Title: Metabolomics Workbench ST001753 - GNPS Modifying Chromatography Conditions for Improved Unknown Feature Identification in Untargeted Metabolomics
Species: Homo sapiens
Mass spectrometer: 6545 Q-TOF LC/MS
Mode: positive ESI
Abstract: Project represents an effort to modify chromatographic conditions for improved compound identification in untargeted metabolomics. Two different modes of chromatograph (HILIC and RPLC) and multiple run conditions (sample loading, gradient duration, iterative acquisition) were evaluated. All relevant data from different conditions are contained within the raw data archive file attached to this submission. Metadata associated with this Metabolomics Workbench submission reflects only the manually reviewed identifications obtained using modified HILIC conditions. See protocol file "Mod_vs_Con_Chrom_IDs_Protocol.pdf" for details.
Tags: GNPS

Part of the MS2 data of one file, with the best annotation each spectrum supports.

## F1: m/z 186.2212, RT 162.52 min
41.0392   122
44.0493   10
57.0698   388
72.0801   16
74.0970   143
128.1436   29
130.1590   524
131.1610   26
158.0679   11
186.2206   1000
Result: [M+H]+ of Tributylamine (C12H27N); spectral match. CCCCN(CCCC)CCCC

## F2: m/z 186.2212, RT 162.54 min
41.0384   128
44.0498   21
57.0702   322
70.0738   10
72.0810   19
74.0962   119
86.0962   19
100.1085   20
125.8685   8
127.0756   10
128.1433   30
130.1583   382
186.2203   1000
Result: Level 2: Tributylamine | C12H27N | [M+H]+ | C(CCC)N(CCCC)CCCC

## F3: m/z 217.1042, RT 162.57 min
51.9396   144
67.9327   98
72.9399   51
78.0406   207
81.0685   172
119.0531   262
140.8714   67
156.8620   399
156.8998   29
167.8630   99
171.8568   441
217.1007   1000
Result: Not annotated.

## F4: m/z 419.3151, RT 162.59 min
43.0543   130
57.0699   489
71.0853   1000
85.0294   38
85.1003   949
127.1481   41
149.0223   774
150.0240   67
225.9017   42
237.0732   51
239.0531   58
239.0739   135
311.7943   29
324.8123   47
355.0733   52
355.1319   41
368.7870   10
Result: Bis(3,5,5-trimethylhexyl) phthalate, C26H42O4, [M+H]+, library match (level 2). SMILES CC(CCOC(=O)c1ccccc1C(=O)OCCC(C)CC(C)(C)C)CC(C)(C)C The isomer Maxacalcitol (C=C1C(=CC=C2CCCC3(C)C2CCC3C(C)OCCC(C)(C)O)CC(O)CC1O) fits about as well.

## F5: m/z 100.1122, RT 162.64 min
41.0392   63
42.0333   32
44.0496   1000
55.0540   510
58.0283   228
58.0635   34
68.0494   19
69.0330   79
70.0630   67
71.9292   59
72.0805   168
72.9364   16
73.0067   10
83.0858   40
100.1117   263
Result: Ion C6H14N+, likely [M+H]+ of C6H13N; structure open. Confidence 0.97.
Chance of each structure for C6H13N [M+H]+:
  CC1CCCCN1 13%
  Cyclohexylamine, NC1CCCCC1 6%
  2,5-dimethylpyrrolidine, CC1CCC(C)N1 3%
  none of these 78%

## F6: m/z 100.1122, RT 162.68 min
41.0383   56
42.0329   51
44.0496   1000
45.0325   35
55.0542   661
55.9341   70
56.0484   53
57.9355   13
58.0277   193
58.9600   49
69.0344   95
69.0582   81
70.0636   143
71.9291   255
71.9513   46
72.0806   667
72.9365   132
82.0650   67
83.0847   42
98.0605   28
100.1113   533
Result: Ion C6H14N+, likely [M+H]+ of C6H13N; structure open. Confidence 0.97.
Chance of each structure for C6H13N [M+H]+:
  CC1CCCCN1 13%
  Cyclohexylamine, NC1CCCCC1 6%
  2,5-dimethylpyrrolidine, CC1CCC(C)N1 3%
  none of these 78%

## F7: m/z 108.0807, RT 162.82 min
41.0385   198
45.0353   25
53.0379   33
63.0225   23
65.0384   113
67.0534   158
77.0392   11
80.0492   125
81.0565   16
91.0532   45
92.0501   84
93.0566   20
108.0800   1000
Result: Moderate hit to 2,6-Dimethylpyridine, c1ccc(C)nc1C; C7H9N as [M+H]+. The formula is firmer than the structure. Belongs to Organoheterocyclic compounds / Pyridines and derivatives.

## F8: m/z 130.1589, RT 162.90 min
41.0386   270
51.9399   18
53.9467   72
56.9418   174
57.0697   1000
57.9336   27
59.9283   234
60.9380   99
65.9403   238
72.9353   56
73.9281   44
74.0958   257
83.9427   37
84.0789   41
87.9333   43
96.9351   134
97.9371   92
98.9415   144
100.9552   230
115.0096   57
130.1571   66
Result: Composition C8H20N+; not identified further. Class: Organonitrogen compounds. Confidence 0.99.

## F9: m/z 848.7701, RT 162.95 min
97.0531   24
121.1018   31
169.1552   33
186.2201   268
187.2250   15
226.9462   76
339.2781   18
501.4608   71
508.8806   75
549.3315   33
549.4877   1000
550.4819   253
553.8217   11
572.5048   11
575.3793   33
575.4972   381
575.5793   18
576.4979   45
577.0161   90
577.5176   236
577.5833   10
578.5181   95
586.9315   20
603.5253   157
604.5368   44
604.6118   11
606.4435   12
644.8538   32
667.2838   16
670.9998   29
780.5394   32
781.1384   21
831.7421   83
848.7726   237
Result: Precursor ion composition C53H102NO6+; no structure assigned.

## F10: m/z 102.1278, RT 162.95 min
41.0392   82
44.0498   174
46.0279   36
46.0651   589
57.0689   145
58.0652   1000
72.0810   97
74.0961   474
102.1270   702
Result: Composition C6H16N+; not identified further. Class: Organonitrogen compounds. Confidence 1.00.

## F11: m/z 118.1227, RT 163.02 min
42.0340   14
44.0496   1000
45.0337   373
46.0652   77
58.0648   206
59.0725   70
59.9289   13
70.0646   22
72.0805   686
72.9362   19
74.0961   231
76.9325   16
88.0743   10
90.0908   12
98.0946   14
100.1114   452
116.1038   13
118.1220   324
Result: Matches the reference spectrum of N,N-Diethylethanolamine. Formula C6H15NO, ion [M+H]+, structure CCN(CC)CCO. (Organonitrogen compounds)

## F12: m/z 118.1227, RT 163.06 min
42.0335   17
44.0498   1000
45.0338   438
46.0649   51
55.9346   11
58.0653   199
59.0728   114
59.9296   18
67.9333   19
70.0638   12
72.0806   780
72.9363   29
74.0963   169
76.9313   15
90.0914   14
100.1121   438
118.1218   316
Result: [M+H]+ of N,N-Diethylethanolamine (C6H15NO); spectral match. CCN(CC)CCO. (Organic nitrogen compounds / Organonitrogen compounds)

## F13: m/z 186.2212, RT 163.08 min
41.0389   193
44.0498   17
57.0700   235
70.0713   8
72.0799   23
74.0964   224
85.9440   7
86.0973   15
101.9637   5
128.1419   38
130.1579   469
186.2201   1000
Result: Level 2: Tributylamine | C12H27N | [M+H]+ | CCCCN(CCCC)CCCC

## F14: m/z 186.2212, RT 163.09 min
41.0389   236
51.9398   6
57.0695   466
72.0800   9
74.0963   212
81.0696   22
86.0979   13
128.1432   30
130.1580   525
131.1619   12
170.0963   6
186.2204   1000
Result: Tributylamine, C12H27N, [M+H]+, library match (level 2). SMILES CCCCN(CCCC)CCCC

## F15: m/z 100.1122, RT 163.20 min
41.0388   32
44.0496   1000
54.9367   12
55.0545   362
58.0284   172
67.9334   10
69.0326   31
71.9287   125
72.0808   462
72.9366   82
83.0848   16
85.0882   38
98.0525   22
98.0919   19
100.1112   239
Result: Ion C6H14N+, likely [M+H]+ of C6H13N; structure open. Confidence 0.97.
Chance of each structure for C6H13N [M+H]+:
  CC1CCCCN1 13%
  Cyclohexylamine, NC1CCCCC1 6%
  2,5-dimethylpyrrolidine, CC1CCC(C)N1 3%
  none of these 78%

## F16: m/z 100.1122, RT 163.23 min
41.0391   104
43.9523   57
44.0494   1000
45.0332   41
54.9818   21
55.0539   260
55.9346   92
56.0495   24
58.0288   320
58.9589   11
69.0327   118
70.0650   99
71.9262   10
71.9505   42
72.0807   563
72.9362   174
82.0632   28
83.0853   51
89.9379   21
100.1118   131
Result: Ion C6H14N+, likely [M+H]+ of C6H13N; structure open. Confidence 0.97.
Chance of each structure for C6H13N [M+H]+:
  CC1CCCCN1 13%
  Cyclohexylamine, NC1CCCCC1 6%
  2,5-dimethylpyrrolidine, CC1CCC(C)N1 3%
  none of these 78%

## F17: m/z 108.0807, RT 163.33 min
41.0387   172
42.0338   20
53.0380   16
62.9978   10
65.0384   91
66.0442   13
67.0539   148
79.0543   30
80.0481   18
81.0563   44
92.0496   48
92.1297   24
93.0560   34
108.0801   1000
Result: [M+H]+, C7H9N, c1(C)cccc(C)n1, 2,6-Dimethylpyridine [level 2]. Belongs to Organoheterocyclic compounds > Pyridines and derivatives.

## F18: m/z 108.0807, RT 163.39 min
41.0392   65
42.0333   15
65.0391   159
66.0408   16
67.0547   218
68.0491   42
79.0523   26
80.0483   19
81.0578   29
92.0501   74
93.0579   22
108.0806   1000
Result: C7H9N, seen as [M+H]+. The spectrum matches 2,6-Dimethylpyridine, Cc1cccc(C)n1 (MSI level 2). Belongs to Organoheterocyclic compounds > Pyridines and derivatives.
